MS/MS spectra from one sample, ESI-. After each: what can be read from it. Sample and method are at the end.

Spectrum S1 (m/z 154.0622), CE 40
59.014[100] [C2H3O2- loss of C4H5N3]  78.959[3]  93.046[4]  96.970[4]  137.037[3]  154.062[6] [precursor]
ID: Composition C6H8N3O2-; not identified further. Likely class: Carboxylic acids and derivatives. Estimated probability 0.99. RT = 11.1 min

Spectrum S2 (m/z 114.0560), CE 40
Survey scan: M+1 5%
65.883[1]  66.035[2] [C4H4N- loss of CH4O2]  70.030[1] [C3H4NO- loss of C2H4O]  71.014[3] [C3H3O2- loss of C2H5N]  102.939[1]  108.008[1]  110.059[1]  114.056[100] [precursor]
ID: C5H8NO2-; most likely C5H9NO2 as [M-H]-. No structure assigned. Likely class: Carboxylic acids and derivatives. Estimated probability 0.94. RT = 11.0 min.
Ranked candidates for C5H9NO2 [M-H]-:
Proline, O=C(O)C1CCCN1 (15%)
2-(ethenylamino)propanoic acid, C=CNC(C)C(=O)O (13%)
4-methylazetidine-2-carboxylic acid, CC1CC(C(=O)O)N1 (12%)
3-aminocyclobutane-1-carboxylic acid, NC1CC(C(=O)O)C1 (8%)
1-methylazetidine-2-carboxylic acid, CN1CCC1C(=O)O (6%)
not listed (46%)

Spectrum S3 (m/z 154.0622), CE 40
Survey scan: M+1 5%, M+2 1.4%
59.014[13]  72.009[7] [C2H2NO2- loss of C4H6N2]  80.038[6] [C4H4N2-•]  81.046[6] [C4H5N2- (piece *Cc1cnc[nH]1)]  93.046[53] [C5H5N2- loss of CH3NO2]  108.057[6] [C5H6N3- loss of CH2O2]  110.072[16] [C5H8N3- loss of CO2]  136.052[8] [C6H6N3O- loss of H2O]  137.036[40] [C6H5N2O2- loss of NH3]  154.062[100] [precursor]
ID: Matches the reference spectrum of histidine. Formula C6H9N3O2, ion [M-H]-, structure NC(Cc1cnc[nH]1)C(=O)O. Belongs to Carboxylic acids and derivatives. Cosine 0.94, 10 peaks. RT = 9.0 min

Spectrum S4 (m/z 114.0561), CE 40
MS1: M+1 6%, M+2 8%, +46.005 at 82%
58.956[1]  66.035[1]  70.030[1]  71.014[25] [C3H3O2- loss of C2H5N]  72.009[2] [C2H2NO2- loss of C3H6]  86.032[1]  114.056[100] [precursor]
ID: C5H8NO2-; most likely C5H9NO2 as [M-H]-. No structure assigned. Estimated probability 0.98. RT = 8.9 min.
Ranked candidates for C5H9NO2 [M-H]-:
3-aminocyclobutane-1-carboxylic acid, NC1CC(C(=O)O)C1 (10%)
4-methylazetidine-2-carboxylic acid, CC1CC(C(=O)O)N1 (5%)
1-methylazetidine-2-carboxylic acid, CN1CCC1C(=O)O (4%)
2-aminocyclobutane-1-carboxylic acid, NC1CCC1C(=O)O (4%)
not listed (77%)

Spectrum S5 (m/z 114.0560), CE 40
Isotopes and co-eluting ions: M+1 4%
66.035[2] [C4H4N- loss of CH4O2]  86.025[1] [C3H4NO2- loss of C2H4]  114.056[100] [precursor]
ID: [M-H]- of C5H9NO2: Proline, O=C(O)C1CCCN1, or an isomer much like it. Likely class: Carboxylic acids and derivatives. Estimated probability 0.95. RT = 10.2 min.
Ranked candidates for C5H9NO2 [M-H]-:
Proline, O=C(O)C1CCCN1 (48%)
not listed (52%)

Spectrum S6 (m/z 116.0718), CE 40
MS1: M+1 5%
59.014[2] [C2H3O2- loss of C3H7N]  72.045[1] [C3H6NO- loss of C2H4O]  73.030[6] [C3H5O2- loss of C2H5N]  74.025[5] [C2H4NO2- loss of C3H6]  98.025[1]  99.919[1]  99.926[4]  104.138[1]  116.072[100] [precursor]
ID: Composition C5H10NO2-; not identified further. Likely class: Carboxylic acids and derivatives. Estimated probability 1.00. RT = 2.4 min

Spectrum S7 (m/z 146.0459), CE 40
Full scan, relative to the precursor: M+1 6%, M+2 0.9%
102.056[100] [C4H8NO2- loss of CO2]  128.035[53] [C5H6NO3- loss of H2O]  146.046[31] [precursor]
ID: Composition C5H8NO4-; not identified further. Likely class: Carboxylic acids and derivatives. Estimated probability 1.00. RT = 8.7 min

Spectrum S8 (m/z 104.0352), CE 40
59.014[65] [C2H3O2- loss of CH3NO]  60.017[20]  72.009[14] [C2H2NO2- loss of CH4O]  72.993[100] [C2HO3- loss of CH5N]  74.025[9] [C2H4NO2- loss of CH2O]  74.033[4]  75.009[80] [C2H3O3- loss of CH3N]  104.036[8] [precursor]
ID: C3H6NO3-; most likely C3H7NO3 as [M-H]-. No structure assigned. Estimated probability 0.98. RT = 8.1 min

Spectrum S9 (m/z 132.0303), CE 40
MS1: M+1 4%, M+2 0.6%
71.014[30] [C3H3O2- loss of CH3NO2]  72.009[2]  72.993[3]  88.041[100] [C3H6NO2- loss of CO2]  89.025[3]  114.019[6] [C4H4NO3- loss of H2O]  115.004[84] [C4H3O4- loss of NH3]  132.030[54] [precursor]
ID: Composition C4H6NO4-; not identified further. Likely class: Carboxylic acids and derivatives. Estimated probability 1.00. RT = 8.9 min

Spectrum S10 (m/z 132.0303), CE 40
73.030[30] [C3H5O2- loss of CHNO2]  87.045[28]  88.041[67] [C3H6NO2- loss of CO2]  88.049[32]  89.044[31]  95.897[30]  114.020[100] [C4H4NO3- loss of H2O]  132.030[37] [precursor]
ID: Composition C4H6NO4-; not identified further. Likely class: Carboxylic acids and derivatives. Estimated probability 0.99. RT = 8.1 min

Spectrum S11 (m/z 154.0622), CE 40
59.014[100] [C2H3O2- loss of C4H5N3]  78.959[2]  93.046[5] [C5H5N2- loss of CH3NO2]  96.970[2]  137.036[5] [C6H5N2O2- loss of NH3]  154.062[12] [precursor]
ID: Composition C6H8N3O2-; not identified further. Likely class: Carboxylic acids and derivatives. Estimated probability 0.99. RT = 10.5 min

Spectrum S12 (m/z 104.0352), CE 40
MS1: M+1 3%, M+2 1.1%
72.009[78] [C2H2NO2- loss of CH4O]  74.025[100] [C2H4NO2- loss of CH2O]  104.035[70] [precursor]
ID: C3H6NO3-; most likely C3H7NO3 as [M-H]-. No structure assigned. Estimated probability 0.96. RT = 9.2 min.
Ranked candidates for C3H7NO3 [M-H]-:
SERINE, NC(CO)C(=O)O (48%)
2,3-dihydroxypropanamide, NC(=O)C(O)CO (12%)
not listed (40%)

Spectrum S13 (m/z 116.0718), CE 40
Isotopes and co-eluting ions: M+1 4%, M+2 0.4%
51.074[1]  59.014[2] [C2H3O2- loss of C3H7N]  72.046[3] [C3H6NO- loss of C2H4O]  73.030[4] [C3H5O2- loss of C2H5N]  74.025[3] [C2H4NO2- loss of C3H6]  98.025[2]  99.926[3]  116.072[100] [precursor]
ID: Composition C5H10NO2-; not identified further. Likely class: Carboxylic acids and derivatives. Estimated probability 1.00. RT = 1.5 min

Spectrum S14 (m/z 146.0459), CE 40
59.014[4] [C2H3O2- loss of C3H5NO2]  74.025[4]  84.054[4]  89.025[100] [C3H5O3- loss of C2H3NO]  102.035[3]  102.056[3]  102.064[4]  146.046[4] [precursor]
ID: Composition C5H8NO4-; not identified further. Likely class: Carboxylic acids and derivatives. Estimated probability 0.99. RT = 7.4 min

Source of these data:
Organism or sample type: Mus musculus
Mass spectrometer: Thermo Q Exactive Orbitrap
Study design: Tests whether myeloid arginase-1 activity drives arginine depletion in the pancreatic tumor microenvironment. Orthotopic pancreatic tumors were grown in myeloid Arg1 knockout mice versus floxed controls, or in mice given the arginase inhibitor CB-1158 versus vehicle. Amino acids in tumor interstitial fluid were measured.
This injection: material: tumor interstitial fluid (pancreatic ductal adenocarcinoma); genotype: control (Arg1fl/fl); chromatography: HILIC; XBridge Amide (100 x 4.6mm,3.5um)
Data set: HPLC-MS-MS analysis amino acid levels in PDAC IF samples upon arginase inhibition
